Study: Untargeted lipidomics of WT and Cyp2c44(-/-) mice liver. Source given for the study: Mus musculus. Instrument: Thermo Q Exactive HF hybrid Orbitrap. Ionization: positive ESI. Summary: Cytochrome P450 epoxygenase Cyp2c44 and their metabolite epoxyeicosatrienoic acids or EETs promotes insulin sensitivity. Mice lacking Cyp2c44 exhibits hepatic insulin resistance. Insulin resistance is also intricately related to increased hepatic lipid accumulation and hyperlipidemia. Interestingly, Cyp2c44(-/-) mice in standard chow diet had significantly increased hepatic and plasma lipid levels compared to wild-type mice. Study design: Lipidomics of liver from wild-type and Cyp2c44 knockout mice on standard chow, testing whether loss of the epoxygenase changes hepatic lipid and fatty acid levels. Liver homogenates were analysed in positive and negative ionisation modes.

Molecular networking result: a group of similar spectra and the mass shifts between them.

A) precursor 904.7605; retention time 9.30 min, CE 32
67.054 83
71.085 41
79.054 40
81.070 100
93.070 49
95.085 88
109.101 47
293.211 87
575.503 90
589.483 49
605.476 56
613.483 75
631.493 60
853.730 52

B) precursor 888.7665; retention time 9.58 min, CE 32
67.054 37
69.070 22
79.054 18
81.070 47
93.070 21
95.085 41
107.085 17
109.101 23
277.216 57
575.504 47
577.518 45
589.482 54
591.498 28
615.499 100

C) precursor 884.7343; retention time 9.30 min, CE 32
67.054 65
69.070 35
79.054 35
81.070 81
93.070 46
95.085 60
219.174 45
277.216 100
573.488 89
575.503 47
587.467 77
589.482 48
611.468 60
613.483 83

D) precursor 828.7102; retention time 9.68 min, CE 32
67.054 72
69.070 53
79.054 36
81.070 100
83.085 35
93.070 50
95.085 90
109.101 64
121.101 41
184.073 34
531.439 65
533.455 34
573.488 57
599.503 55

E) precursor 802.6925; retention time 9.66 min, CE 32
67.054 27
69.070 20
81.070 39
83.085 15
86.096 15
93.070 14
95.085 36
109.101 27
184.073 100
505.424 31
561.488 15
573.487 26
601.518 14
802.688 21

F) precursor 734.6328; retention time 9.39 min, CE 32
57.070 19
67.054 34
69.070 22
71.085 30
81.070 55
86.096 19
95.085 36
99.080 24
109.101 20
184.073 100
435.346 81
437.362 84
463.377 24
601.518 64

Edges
C = D +C3H4O (56.024)
D = E +C2H2 (26.018)
B = C +H4 (4.032)
E = F +C5H8 (68.060)
A = B +O (15.994)

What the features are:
D: Level 3: TG 49:5 | C52H90O6 | [M+NH4]+.
C: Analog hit: TG 52:7 | [M+NH4]+ | delta +18.0106 | +H2O. Ion formula C55H98NO7+. Treat the relationship as a lead only.
E: Fragment formulas: 505.424 C32H57O4+, 95.085 C7H11+, 81.070 C6H9+, 67.054 C5H7+. The ion is best explained as C50H92NO6+.
B: C +H4, so C55H98O7 as [M+NH4]+; structure inferred from the neighbour only.
F: Formula only (level 4): ion C45H84NO6+; adduct uncertain.
A: Ion formula probably C55H102NO8+.
